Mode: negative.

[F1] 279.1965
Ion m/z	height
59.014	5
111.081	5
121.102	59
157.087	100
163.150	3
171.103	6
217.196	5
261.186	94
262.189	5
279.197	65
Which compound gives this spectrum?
The ion is C17H27O3-. Class: Fatty Acyls. (p = 1.00). Energy setting: 27.5.
Assigned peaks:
  59.014 = C2H3O2-
  111.081 = C7H11O-
  121.102 = C9H13-
  157.087 = C8H13O3-
  171.103 = C9H15O3-
  217.196 = C16H25- (loss of CH2O3)
  261.186 = C17H25O2- (loss of H2O)
  279.197 = precursor

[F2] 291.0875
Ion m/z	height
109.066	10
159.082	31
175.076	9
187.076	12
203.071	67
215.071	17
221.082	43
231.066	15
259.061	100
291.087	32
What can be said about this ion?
The ion is C15H15O6-. (p = 1.00). Energy setting: 27.5.
Assigned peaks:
  109.066 = C7H9O-
  159.082 = C11H11O-
  175.076 = C11H11O2-
  187.076 = C12H11O2-
  203.071 = C12H11O3- (loss of C3H4O3)
  215.071 = C13H11O3- (loss of C2H4O3)
  221.082 = C12H13O4- (loss of C3H2O2)
  231.066 = C13H11O4- (loss of C2H4O2)
  259.061 = C14H11O5- (loss of CH4O)
  291.087 = precursor

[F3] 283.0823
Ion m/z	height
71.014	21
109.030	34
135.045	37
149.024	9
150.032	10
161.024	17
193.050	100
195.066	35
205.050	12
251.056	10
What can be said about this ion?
Likely formula C13H16O7 ([M-H]-, ion C13H15O7-). (p = 0.99). Energy setting: 27.5.
Assigned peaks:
  71.014 = C3H3O2-
  109.030 = C6H5O2-
  135.045 = C8H7O2-
  149.024 = C8H5O3-
  161.024 = C9H5O3-
  193.050 = C10H9O4- (loss of C3H6O3)
  195.066 = C10H11O4- (loss of C3H4O3)
  205.050 = C11H9O4- (loss of C2H6O3)
  251.056 = C12H11O6- (loss of CH4O)

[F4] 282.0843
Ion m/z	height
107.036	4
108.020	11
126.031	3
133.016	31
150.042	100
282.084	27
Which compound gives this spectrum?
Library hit: Guanosine; C10H13N5O5; [M-H]-; N=c1nc(O)c2ncn(C3OC(CO)C(O)C3O)c2[nH]1. (Nucleosides, nucleotides, and analogues / Purine nucleosides). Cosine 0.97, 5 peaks. Energy setting: 27.5.
Assigned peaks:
  107.036 = C4H3N4-
  108.020 = C4H2N3O-
  126.031 = C4H4N3O2-
  150.042 = C5H4N5O- (piece *n1cnc2c(O)nc(=N)[nH]c21)
  282.084 = precursor

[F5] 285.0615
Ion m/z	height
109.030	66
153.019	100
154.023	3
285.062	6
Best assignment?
Likely formula C12H14O8 ([M-H]-, ion C12H13O8-). (p = 0.99). Energy setting: 27.5.
Assigned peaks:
  109.030 = C6H5O2-
  153.019 = C7H5O4-
  285.062 = precursor
Structure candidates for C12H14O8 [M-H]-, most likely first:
  O=C(O)c1ccc(OC2OCC(O)C(O)C2O)c(O)c1 (in silico) (14%)
  O=C(O)c1ccc(O)c(OC2OCC(O)C(O)C2O)c1 (10%)
  Dihydrobenzoic acid pentose, O=C(OC1OCC(O)C(O)C1O)c1ccc(O)c(O)c1 (8%)
  something else (68%)

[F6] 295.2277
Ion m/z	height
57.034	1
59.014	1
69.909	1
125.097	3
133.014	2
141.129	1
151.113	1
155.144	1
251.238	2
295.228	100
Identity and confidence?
The ion is C18H31O3-. (p = 1.00). Energy setting: 27.5.
Assigned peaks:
  57.034 = C3H5O-
  59.014 = C2H3O2-
  125.097 = C8H13O-
  141.129 = C9H17O-
  151.113 = C10H15O-
  155.144 = C10H19O-
  251.238 = C17H31O- (loss of CO2)
  295.228 = precursor

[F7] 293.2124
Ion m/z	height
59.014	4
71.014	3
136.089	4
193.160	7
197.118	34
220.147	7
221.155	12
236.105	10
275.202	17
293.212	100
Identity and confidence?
The ion is C18H29O3-. Class: Fatty Acyls. (p = 1.00). Energy setting: 27.5.
Assigned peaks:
  59.014 = C2H3O2-
  71.014 = C3H3O2-
  136.089 = C9H12O-•
  193.160 = C13H21O-
  197.118 = C11H17O3- (loss of C7H12)
  220.147 = C14H20O2-•
  221.155 = C14H21O2- (loss of C4H8O)
  275.202 = C18H27O2- (loss of H2O)
  293.212 = precursor

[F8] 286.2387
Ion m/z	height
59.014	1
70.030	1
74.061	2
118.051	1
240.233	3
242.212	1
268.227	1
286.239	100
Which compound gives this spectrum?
The ion is C16H32NO3-. (p = 1.00). Energy setting: 27.5.
Assigned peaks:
  59.014 = C2H3O2-
  70.030 = C3H4NO-
  74.061 = C3H8NO-
  118.051 = C4H8NO3-
  240.233 = C15H30NO- (loss of CH2O2)
  242.212 = C14H28NO2- (loss of C2H4O)
  286.239 = precursor

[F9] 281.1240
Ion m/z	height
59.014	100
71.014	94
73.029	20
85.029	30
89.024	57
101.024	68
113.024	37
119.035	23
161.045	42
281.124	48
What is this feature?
Likely formula C11H22O8 ([M-H]-, ion C11H21O8-). (p = 0.98). Energy setting: 27.5.
Assigned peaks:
  59.014 = C2H3O2-
  71.014 = C3H3O2-
  73.029 = C3H5O2-
  85.029 = C4H5O2-
  89.024 = C3H5O3-
  101.024 = C4H5O3-
  113.024 = C5H5O3-
  119.035 = C4H7O4-
  161.045 = C6H9O5-
  281.124 = precursor
Structure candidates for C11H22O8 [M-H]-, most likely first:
  CC(O)C(O)CCOC1OC(CO)C(O)C(O)C1O (6%)
  CC(C)(O)C(O)COC1OC(CO)C(O)C(O)C1O (in silico) (5%)
  something else (89%)

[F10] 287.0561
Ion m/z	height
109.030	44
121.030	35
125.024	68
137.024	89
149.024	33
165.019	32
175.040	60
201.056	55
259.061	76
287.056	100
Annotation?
The ion is C15H11O6-. (p = 1.00). Energy setting: 27.5.
Assigned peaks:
  109.030 = C6H5O2-
  121.030 = C7H5O2-
  125.024 = C6H5O3-
  137.024 = C7H5O3-
  149.024 = C8H5O3-
  165.019 = C8H5O4-
  175.040 = C10H7O3-
  201.056 = C12H9O3- (loss of C3H2O3)
  259.061 = C14H11O5- (loss of CO)
  287.056 = precursor

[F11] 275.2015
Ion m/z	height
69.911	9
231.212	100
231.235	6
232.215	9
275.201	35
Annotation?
The ion is C18H27O2-. (p = 1.00). Energy setting: 27.5.
Assigned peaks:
  231.212 = C17H27- (loss of CO2)
  275.201 = precursor

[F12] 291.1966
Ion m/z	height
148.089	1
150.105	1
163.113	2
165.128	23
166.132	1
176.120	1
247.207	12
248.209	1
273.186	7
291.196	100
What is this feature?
Likely formula C18H28O3 ([M-H]-, ion C18H27O3-). Class: Fatty Acyls. (p = 0.99). Energy setting: 27.5.
Assigned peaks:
  163.113 = C11H15O-
  165.128 = C11H17O-
  247.207 = C17H27O- (loss of CO2)
  273.186 = C18H25O2- (loss of H2O)
  291.196 = precursor
Structure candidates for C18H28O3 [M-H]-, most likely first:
  8-[3-oxo-2-[(E)-pent-2-enyl]cyclopenten-1-yl]octanoic acid, CCC=CCC1=C(CCCCCCCC(=O)O)CCC1=O (28%)
  10-OPDA, CCC=CCC1C=CC(=O)C1CCCCCCCC(=O)O (12%)
  CCCCC=CC1CCC(=O)C1CC=CCCCC(=O)O (4%)
  something else (56%)

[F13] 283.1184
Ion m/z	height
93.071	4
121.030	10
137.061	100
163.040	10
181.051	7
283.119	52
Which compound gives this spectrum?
Likely formula C14H20O6 ([M-H]-, ion C14H19O6-). (p = 0.96). Energy setting: 27.5.
Assigned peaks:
  93.071 = C7H9-
  121.030 = C7H5O2-
  137.061 = C8H9O2-
  163.040 = C9H7O3-
  181.051 = C9H9O4-
  283.119 = precursor
Structure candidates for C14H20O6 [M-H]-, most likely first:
  CC(C)(O)C(O)COc1ccc(CCC(=O)O)c(O)c1 (in silico) (18%)
  something else (82%)

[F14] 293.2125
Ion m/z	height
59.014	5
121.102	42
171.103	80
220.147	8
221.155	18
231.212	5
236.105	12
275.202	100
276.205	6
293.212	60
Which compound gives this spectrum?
Lipid FA 18:3;O (C18H30O3, [M-H]-), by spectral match. The places of the oxygens and of any double bond are not determined. Class: fatty acid. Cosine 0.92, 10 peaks. Energy setting: 27.5.
Assigned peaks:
  121.102 = C9H13-
  171.103 = C9H15O3-
  221.155 = C14H21O2- (loss of C4H8O)
  231.212 = C17H27- (loss of CH2O3)
  275.202 = C18H27O2- (loss of H2O)
  293.212 = precursor

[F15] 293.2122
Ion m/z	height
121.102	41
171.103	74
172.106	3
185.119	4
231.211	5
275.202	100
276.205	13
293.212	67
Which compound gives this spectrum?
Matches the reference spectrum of FA 18:3;O: C18H30O3, ion [M-H]-. The places of the oxygens and of any double bond are not determined. Class: fatty acid. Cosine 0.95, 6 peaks. Energy setting: 27.5.
Assigned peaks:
  121.102 = C9H13-
  171.103 = C9H15O3-
  185.119 = C10H17O3-
  231.211 = C17H27- (loss of CH2O3)
  275.202 = C18H27O2- (loss of H2O)
  293.212 = precursor

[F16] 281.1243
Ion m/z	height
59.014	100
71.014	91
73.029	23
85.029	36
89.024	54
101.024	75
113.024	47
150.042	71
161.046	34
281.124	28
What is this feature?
Likely formula C11H22O8 ([M-H]-, ion C11H21O8-). (p = 0.98). Energy setting: 27.5.
Assigned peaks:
  59.014 = C2H3O2-
  71.014 = C3H3O2-
  73.029 = C3H5O2-
  85.029 = C4H5O2-
  89.024 = C3H5O3-
  101.024 = C4H5O3-
  113.024 = C5H5O3-
  161.046 = C6H9O5-
  281.124 = precursor
Structure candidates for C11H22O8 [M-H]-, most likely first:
  CC(O)C(O)CCOC1OC(CO)C(O)C(O)C1O (6%)
  CC(C)(O)C(O)COC1OC(CO)C(O)C(O)C1O (in silico) (5%)
  something else (89%)

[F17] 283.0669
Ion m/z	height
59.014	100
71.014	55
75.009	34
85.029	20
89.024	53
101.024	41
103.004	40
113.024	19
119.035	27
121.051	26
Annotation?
Likely formula C9H16O10 ([M-H]-, ion C9H15O10-). (p = 0.83). Energy setting: 27.5.
Assigned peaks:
  59.014 = C2H3O2-
  71.014 = C3H3O2-
  75.009 = C2H3O3-
  85.029 = C4H5O2-
  89.024 = C3H5O3-
  101.024 = C4H5O3-
  103.004 = C3H3O4-
  113.024 = C5H5O3-
  119.035 = C4H7O4-
  121.051 = C4H9O4-

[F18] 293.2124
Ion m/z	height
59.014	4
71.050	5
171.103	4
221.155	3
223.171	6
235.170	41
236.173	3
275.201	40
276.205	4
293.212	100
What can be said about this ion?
The ion is C18H29O3-. Class: Fatty Acyls. (p = 1.00). Energy setting: 27.5.
Assigned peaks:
  59.014 = C2H3O2-
  71.050 = C4H7O-
  171.103 = C9H15O3-
  221.155 = C14H21O2- (loss of C4H8O)
  223.171 = C14H23O2- (loss of C4H6O)
  235.170 = C15H23O2- (loss of C3H6O)
  275.201 = C18H27O2- (loss of H2O)
  293.212 = precursor

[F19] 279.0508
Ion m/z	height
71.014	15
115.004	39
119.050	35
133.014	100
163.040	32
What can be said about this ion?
The ion is C13H11O7-. (p = 1.00). Energy setting: 27.5.
Assigned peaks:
  71.014 = C3H3O2-
  115.004 = C4H3O4-
  119.050 = C8H7O-
  133.014 = C4H5O5-
  163.040 = C9H7O3-

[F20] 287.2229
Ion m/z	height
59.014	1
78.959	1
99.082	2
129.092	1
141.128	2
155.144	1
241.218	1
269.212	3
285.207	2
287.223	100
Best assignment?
The ion is C16H31O4-. Class: Fatty Acyls. (p = 1.00). Energy setting: 27.5.
Assigned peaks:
  59.014 = C2H3O2-
  99.082 = C6H11O-
  129.092 = C7H13O2-
  141.128 = C9H17O-
  155.144 = C10H19O-
  241.218 = C15H29O2- (loss of CH2O2)
  269.212 = C16H29O3- (loss of H2O)
  287.223 = precursor

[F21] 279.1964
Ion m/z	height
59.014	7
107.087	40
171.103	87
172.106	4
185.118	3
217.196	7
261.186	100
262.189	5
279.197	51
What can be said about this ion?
The ion is C17H27O3-. Class: Fatty Acyls. (p = 1.00). Energy setting: 27.5.
Assigned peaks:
  59.014 = C2H3O2-
  107.087 = C8H11-
  171.103 = C9H15O3-
  217.196 = C16H25- (loss of CH2O3)
  261.186 = C17H25O2- (loss of H2O)
  279.197 = precursor

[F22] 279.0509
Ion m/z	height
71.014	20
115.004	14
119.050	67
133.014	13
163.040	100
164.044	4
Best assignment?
Likely formula C13H12O7 ([M-H]-, ion C13H11O7-). Class: Cinnamic acids and derivatives. (p = 1.00). Energy setting: 27.5.
Assigned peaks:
  71.014 = C3H3O2-
  115.004 = C4H3O4-
  119.050 = C8H7O-
  133.014 = C4H5O5-
  163.040 = C9H7O3-
Structure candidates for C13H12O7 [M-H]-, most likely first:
  2-(p-coumaroyl)malic acid, O=C(O)CC(OC(=O)C=Cc1ccc(O)cc1)C(=O)O (45%)
  something else (55%)

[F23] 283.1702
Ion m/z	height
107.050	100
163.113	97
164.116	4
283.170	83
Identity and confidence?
Likely formula C19H24O2 ([M-H]-, ion C19H23O2-). Class: Benzene and substituted derivatives. (p = 0.99). Energy setting: 27.5.
Assigned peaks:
  107.050 = C7H7O-
  163.113 = C11H15O-
  283.170 = precursor
Structure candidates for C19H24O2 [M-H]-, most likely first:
  Cc1ccc(O)c(Cc2cc(C)cc(C(C)(C)C)c2O)c1 (47%)
  something else (53%)

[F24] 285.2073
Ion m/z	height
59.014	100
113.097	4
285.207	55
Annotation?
Likely formula C16H30O4 ([M-H]-, ion C16H29O4-). (p = 0.92). Energy setting: 27.5.
Assigned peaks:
  59.014 = C2H3O2-
  285.207 = precursor

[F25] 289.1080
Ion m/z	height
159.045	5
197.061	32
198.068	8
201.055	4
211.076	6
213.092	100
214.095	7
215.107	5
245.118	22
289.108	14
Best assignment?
Likely formula C16H18O5 ([M-H]-, ion C16H17O5-). (p = 0.99). Energy setting: 27.5.
Assigned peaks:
  159.045 = C10H7O2-
  197.061 = C13H9O2- (loss of C3H8O3)
  201.055 = C12H9O3- (loss of C4H8O2)
  211.076 = C14H11O2- (loss of C2H6O3)
  213.092 = C14H13O2- (loss of C2H4O3)
  215.107 = C14H15O2- (loss of C2H2O3)
  245.118 = C15H17O3- (loss of CO2)
  289.108 = precursor

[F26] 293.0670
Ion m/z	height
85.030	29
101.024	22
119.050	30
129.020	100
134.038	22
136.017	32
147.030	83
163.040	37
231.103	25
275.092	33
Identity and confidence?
Likely formula C14H14O7 ([M-H]-, ion C14H13O7-). Class: Cinnamic acids and derivatives. (p = 0.99). Energy setting: 27.5.
Assigned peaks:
  85.030 = C4H5O2-
  101.024 = C4H5O3-
  119.050 = C8H7O-
  129.020 = C5H5O4-
  134.038 = C8H6O2-•
  136.017 = C7H4O3-•
  147.030 = C5H7O5-
  163.040 = C9H7O3-
Structure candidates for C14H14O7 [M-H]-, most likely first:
  O=C(O)CCC(OC(=O)C=Cc1ccc(O)cc1)C(=O)O (in silico) (21%)
  something else (79%)

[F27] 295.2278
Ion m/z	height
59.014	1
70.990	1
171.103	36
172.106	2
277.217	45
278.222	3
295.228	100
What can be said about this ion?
FA 18:2;O, C18H32O3, [M-H]- (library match). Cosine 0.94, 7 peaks. Energy setting: 27.5.
Assigned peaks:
  59.014 = C2H3O2-
  171.103 = C9H15O3-
  277.217 = C18H29O2- (loss of H2O)
  295.228 = precursor

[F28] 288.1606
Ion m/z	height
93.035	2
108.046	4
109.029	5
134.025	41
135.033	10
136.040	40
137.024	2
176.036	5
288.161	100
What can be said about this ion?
Likely formula C17H23NO3 ([M-H]-, ion C17H22NO3-). (p = 0.97). Energy setting: 27.5.
Assigned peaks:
  93.035 = C6H5O-
  108.046 = C6H6NO-
  109.029 = C6H5O2-
  134.025 = C7H4NO2-
  135.033 = C7H5NO2-•
  136.040 = C7H6NO2-
  137.024 = C7H5O3-
  176.036 = C9H6NO3-
  288.161 = precursor

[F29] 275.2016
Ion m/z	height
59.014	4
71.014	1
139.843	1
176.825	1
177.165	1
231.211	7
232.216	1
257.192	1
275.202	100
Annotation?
The ion is C18H27O2-. Class: Fatty Acyls. (p = 1.00). Energy setting: 27.5.
Assigned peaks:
  59.014 = C2H3O2-
  71.014 = C3H3O2-
  177.165 = C13H21- (loss of C5H6O2)
  231.211 = C17H27- (loss of CO2)
  257.192 = C18H25O- (loss of H2O)
  275.202 = precursor

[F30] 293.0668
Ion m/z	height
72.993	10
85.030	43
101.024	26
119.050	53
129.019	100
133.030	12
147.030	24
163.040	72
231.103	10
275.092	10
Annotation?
The ion is C14H13O7-. Class: Cinnamic acids and derivatives. (p = 1.00). Energy setting: 27.5.
Assigned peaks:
  72.993 = C2HO3-
  85.030 = C4H5O2-
  101.024 = C4H5O3-
  119.050 = C8H7O-
  129.019 = C5H5O4-
  133.030 = C8H5O2-
  147.030 = C5H7O5-
  163.040 = C9H7O3-

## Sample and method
Organism listed for the study: Ficus carica
Acquired on: Q Exactive
Project: Reference metabolome of Ficus carica, several tissues, redundant spectra removed
